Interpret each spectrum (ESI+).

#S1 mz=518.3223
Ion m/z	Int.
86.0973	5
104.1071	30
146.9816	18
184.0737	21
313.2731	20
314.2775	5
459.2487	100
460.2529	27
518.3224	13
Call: Tentative: LPC 16:0 (C24H50NO7P, [M+Na]+). Compound class: lysophosphatidylcholine. Retention 7.0 min.
Assigned peaks: 518.3224: precursor; 459.2487: C21H41NaO7P+; 313.2731: C19H37O3+; 146.9816: C2H5NaO4P+; 104.1071: C5H14NO+; 86.0973: C5H12N+

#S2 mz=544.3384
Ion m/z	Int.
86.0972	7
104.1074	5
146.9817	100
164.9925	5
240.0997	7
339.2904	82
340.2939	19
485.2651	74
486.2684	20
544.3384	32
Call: Ion C26H52NNaO7P+, likely [M+Na]+ of C26H52NO7P; structure open. Class: Glycerophospholipids. (p = 0.96). Retention 7.1 min.
Assigned peaks: 544.3384: precursor; 485.2651: C23H43NaO7P+; 339.2904: C21H39O3+; 164.9925: C2H7NaO5P+; 146.9817: C2H5NaO4P+; 104.1074: C5H14NO+; 86.0972: C5H12N+

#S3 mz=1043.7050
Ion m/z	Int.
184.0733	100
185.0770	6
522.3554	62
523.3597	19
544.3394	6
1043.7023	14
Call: Ion formula C52H105N2O14P2+; adduct and structure open. Class: Glycerophospholipids. (p = 0.90). Retention 7.1 min.
Assigned peaks: 1043.7023: precursor; 184.0733: C5H15NO4P+

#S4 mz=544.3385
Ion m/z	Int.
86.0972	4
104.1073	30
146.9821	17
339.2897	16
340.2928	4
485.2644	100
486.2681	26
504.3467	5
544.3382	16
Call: [M+Na]+ of C26H52NO7P. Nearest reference: LPC 18:1; the fit is partial. Belongs to lysophosphatidylcholine. Retention 7.2 min.
Assigned peaks: 485.2644: C23H43NaO7P+; 339.2897: C21H39O3+; 146.9821: C2H5NaO4P+; 104.1073: C5H14NO+; 86.0972: C5H12N+

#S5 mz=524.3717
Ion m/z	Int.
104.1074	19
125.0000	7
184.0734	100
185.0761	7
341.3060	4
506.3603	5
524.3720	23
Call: LPC 18:0, C26H54NO7P, [M+H]+; lysophosphatidylcholine by its class-specific fragments. The spectrum gives chain length, not branching or attachment site. Retention 7.6 min.
Assigned peaks: 524.3720: precursor; 506.3603: C26H53NO6P+; 341.3060: C21H41O3+; 184.0734: C5H15NO4P+; 125.0000: C2H6O4P+; 104.1074: C5H14NO+

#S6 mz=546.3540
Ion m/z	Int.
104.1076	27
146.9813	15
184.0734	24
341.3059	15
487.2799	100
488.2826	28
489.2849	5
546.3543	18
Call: Level 3: C26H54NO7P | [M+Na]+ | LPC 18:0 or isomer. The spectrum gives chain length, not branching or attachment site. Class: lysophosphatidylcholine. Retention 7.7 min.
Assigned peaks: 546.3543: precursor; 487.2799: C23H45NaO7P+; 341.3059: C21H41O3+; 146.9813: C2H5NaO4P+; 104.1076: C5H14NO+

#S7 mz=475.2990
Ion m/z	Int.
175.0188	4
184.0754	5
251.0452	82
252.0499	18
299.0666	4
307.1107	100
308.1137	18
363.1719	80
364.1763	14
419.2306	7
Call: Ion C28H44O4P+, likely [M+H]+ of C28H43O4P; structure open. Class: Organic phosphoric acids and derivatives. (p = 0.90). Retention 8.3 min.
Ranked candidates for C28H43O4P [M+H]+: bis(2,4-ditert-butylphenyl) hydrogen phosphate, CC(C)(C)c1ccc(OP(=O)(O)Oc2ccc(C(C)(C)C)cc2C(C)(C)C)c(C(C)(C)C)c1: 0.30; bis(2,6-ditert-butylphenyl) hydrogen phosphate, CC(C)(C)c1cccc(C(C)(C)C)c1OP(=O)(O)Oc1c(C(C)(C)C)cccc1C(C)(C)C: 0.07; CC(C)(C)CC(C)(C)c1ccc(OP(=O)(O)Oc2ccc(C(C)(C)CC(C)(C)C)cc2)cc1: 0.04; bis(3,5-ditert-butylphenyl) hydrogen phosphate, CC(C)(C)c1cc(OP(=O)(O)Oc2cc(C(C)(C)C)cc(C(C)(C)C)c2)cc(C(C)(C)C)c1: 0.03; not listed: 0.56
Assigned peaks: 363.1719: C20H28O4P+; 307.1107: C16H20O4P+

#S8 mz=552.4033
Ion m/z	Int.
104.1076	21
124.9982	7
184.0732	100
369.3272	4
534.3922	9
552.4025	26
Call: LPC 20:0, C28H58NO7P, [M+H]+; lysophosphatidylcholine by its class-specific fragments. Retention 8.4 min.
Assigned peaks: 552.4025: precursor; 534.3922: C28H57NO6P+; 184.0732: C5H15NO4P+; 104.1076: C5H14NO+

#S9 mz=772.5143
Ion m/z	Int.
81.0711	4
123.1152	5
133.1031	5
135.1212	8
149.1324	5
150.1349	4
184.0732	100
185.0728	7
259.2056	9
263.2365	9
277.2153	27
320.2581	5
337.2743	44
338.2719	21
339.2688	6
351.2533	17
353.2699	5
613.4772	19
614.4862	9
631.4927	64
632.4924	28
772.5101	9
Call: Ion formula C41H75NO10P+; adduct and structure open. Class: Glycerophospholipids. (p = 0.93). Retention 8.4 min.
Assigned peaks: 772.5101: precursor; 632.4924: C38H66NO6+; 631.4927: C39H67O6+; 613.4772: C39H66O3P+; 353.2699: C21H37O4+; 351.2533: C21H35O4+; 339.2688: C24H35O+; 337.2743: C21H37O3+; 320.2581: C20H34NO2+; 263.2365: C18H31O+; 259.2056: C18H27O+; 184.0732: C5H15NO4P+; 149.1324: C11H17+

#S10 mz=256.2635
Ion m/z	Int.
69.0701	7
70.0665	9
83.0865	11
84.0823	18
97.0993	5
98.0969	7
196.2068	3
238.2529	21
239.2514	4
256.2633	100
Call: Ion C16H34NO+, likely [M+H]+ of C16H33NO; structure open. (p = 0.99). Retention 9.2 min.
Assigned peaks: 256.2633: precursor; 238.2529: C16H32N+; 196.2068: C13H26N+; 98.0969: C6H12N+; 83.0865: C6H11+; 69.0701: C5H9+

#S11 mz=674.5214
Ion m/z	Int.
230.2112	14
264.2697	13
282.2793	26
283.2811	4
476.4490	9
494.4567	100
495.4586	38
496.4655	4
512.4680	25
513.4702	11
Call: Ion C37H72NO9+, likely [M+H]+ of C37H71NO9; structure open. Class: Sphingolipids. (p = 0.98). Retention 9.3 min.
Assigned peaks: 512.4680: C31H62NO4+; 494.4567: C31H60NO3+; 476.4490: C31H58NO2+; 282.2793: C18H36NO+; 264.2697: C18H34N+; 230.2112: C13H28NO2+

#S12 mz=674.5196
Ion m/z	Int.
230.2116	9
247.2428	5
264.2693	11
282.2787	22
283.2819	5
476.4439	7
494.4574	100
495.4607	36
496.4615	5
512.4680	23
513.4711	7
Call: Ion C37H72NO9+, likely [M+H]+ of C37H71NO9; structure open. Class: Sphingolipids. (p = 0.98). Retention 9.3 min.
Assigned peaks: 512.4680: C31H62NO4+; 494.4574: C31H60NO3+; 282.2787: C18H36NO+; 264.2693: C18H34N+; 247.2428: C18H31+; 230.2116: C13H28NO2+

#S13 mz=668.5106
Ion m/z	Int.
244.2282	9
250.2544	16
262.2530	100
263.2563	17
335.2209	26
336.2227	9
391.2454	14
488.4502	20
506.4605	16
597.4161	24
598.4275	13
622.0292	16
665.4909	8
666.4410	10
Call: Lipid HexCer 32:3;O2 (C38H69NO8, [M+H]+); chains and positions are not fixed. (p = 1.00). Retention 9.5 min.
Assigned peaks: 506.4605: C32H60NO3+; 335.2209: C20H31O4+; 262.2530: C18H32N+; 250.2544: C17H32N+; 244.2282: C14H30NO2+

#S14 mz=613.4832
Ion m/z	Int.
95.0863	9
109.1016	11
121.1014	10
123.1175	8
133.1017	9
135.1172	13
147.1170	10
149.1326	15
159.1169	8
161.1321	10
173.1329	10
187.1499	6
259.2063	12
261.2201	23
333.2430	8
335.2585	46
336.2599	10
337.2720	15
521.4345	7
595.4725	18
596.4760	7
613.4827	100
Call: Ion C39H65O5+, likely [M+H]+ of C39H64O5; structure open. Class: Glycerolipids. (p = 0.97). Retention 9.6 min.
Assigned peaks: 613.4827: precursor; 595.4725: C39H63O4+; 521.4345: C36H57O2+; 335.2585: C21H35O3+; 333.2430: C21H33O3+; 259.2063: C18H27O+; 173.1329: C13H17+; 161.1321: C12H17+; 159.1169: C12H15+; 149.1326: C11H17+; 147.1170: C11H15+; 135.1172: C10H15+; 133.1017: C10H13+; 123.1175: C9H15+; 121.1014: C9H13+; 109.1016: C8H13+; 95.0863: C7H11+

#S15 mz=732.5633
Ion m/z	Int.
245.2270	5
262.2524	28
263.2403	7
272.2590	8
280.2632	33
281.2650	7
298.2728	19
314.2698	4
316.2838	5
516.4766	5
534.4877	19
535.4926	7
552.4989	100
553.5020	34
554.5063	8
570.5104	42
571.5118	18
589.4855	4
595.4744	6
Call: Ion C40H78NO10+, likely [M+H]+ of C40H77NO10; structure open. Class: Sphingolipids. (p = 0.99). Retention 9.7 min.
Assigned peaks: 589.4855: C37H65O5+; 570.5104: C34H68NO5+; 552.4989: C34H66NO4+; 534.4877: C34H64NO3+; 316.2838: C18H38NO3+; 314.2698: C18H36NO3+; 280.2632: C18H34NO+; 272.2590: C16H34NO2+; 262.2524: C18H32N+; 245.2270: C18H29+

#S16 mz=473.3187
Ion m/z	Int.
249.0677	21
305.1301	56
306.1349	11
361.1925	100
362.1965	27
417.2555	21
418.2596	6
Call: Ion C29H46O3P+, likely [M+H]+ of C29H45O3P; structure open. Class: Benzene and substituted derivatives. (p = 0.94). Retention 9.8 min.
Ranked candidates for C29H45O3P [M+H]+: CC(C)(C)c1ccc(OP(C)(=O)Oc2ccc(C(C)(C)C)cc2C(C)(C)C)c(C(C)(C)C)c1: 0.25; bis(2,4-ditert-butylphenyl) methyl phosphite, COP(Oc1ccc(C(C)(C)C)cc1C(C)(C)C)Oc1ccc(C(C)(C)C)cc1C(C)(C)C: 0.14; Cc1cc(C(C)(C)C)c(OP(O)Oc2ccc(C(C)(C)C)cc2C(C)(C)C)c(C(C)(C)C)c1: 0.11; not listed: 0.50
Assigned peaks: 417.2555: C25H38O3P+; 361.1925: C21H30O3P+; 305.1301: C17H22O3P+; 249.0677: C13H14O3P+

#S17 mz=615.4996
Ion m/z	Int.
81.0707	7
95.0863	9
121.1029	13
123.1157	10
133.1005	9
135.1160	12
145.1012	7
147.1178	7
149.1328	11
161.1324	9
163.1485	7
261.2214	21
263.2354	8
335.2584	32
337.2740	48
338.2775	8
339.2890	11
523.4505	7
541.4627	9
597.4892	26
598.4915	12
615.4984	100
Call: Best ion formula, uncertain: C39H67O5+. Retention 9.9 min.
Assigned peaks: 615.4984: precursor; 597.4892: C39H65O4+; 541.4627: C36H61O3+; 523.4505: C36H59O2+; 339.2890: C21H39O3+; 337.2740: C21H37O3+; 335.2584: C21H35O3+; 261.2214: C18H29O+; 163.1485: C12H19+; 161.1324: C12H17+; 149.1328: C11H17+; 147.1178: C11H15+; 145.1012: C11H13+; 133.1005: C10H13+; 95.0863: C7H11+; 81.0707: C6H9+

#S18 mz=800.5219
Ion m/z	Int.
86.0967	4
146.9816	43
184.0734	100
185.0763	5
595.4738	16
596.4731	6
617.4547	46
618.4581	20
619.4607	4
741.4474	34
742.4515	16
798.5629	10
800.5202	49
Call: Ion formula C44H76NNaO8P+; adduct and structure open. Class: Glycerophospholipids. (p = 0.98). Retention 10.0 min.
Assigned peaks: 800.5202: precursor; 741.4474: C41H67NaO8P+; 146.9816: C2H5NaO4P+; 86.0967: C5H12N+

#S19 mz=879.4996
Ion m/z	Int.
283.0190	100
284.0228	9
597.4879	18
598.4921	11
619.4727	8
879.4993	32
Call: Lipid PI 36:5 (C45H77O13P, [M+Na]+); chains and positions are not fixed. (p = 0.96). Retention 10.1 min.
Assigned peaks: 879.4993: precursor; 598.4921: C37H67NaO4+•; 283.0190: C6H13NaO9P+

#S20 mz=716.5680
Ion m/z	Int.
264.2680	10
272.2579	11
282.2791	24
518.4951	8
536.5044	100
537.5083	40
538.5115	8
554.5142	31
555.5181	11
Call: Ion C40H78NO9+, likely [M+H]+ of C40H77NO9; structure open. Class: Sphingolipids. (p = 0.99). Retention 10.1 min.
Assigned peaks: 554.5142: C34H68NO4+; 536.5044: C34H66NO3+; 518.4951: C34H64NO2+; 282.2791: C18H36NO+; 272.2579: C16H34NO2+; 264.2680: C18H34N+

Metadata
Source given for the study: food metagenome
Instrument: maXis
Study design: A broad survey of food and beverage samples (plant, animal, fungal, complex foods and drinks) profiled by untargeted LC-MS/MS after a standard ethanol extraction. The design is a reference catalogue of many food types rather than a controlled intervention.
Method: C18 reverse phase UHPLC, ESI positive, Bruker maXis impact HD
Extract: ethanol-water (19:1)
Food category: food_source_plant
Material: Lentils_dry_cooked_NS_as_to_fat_added_in_cooking
Setting: solid material, frozen
Project: GFOP - Food - Beverage - Data set 1
MassIVE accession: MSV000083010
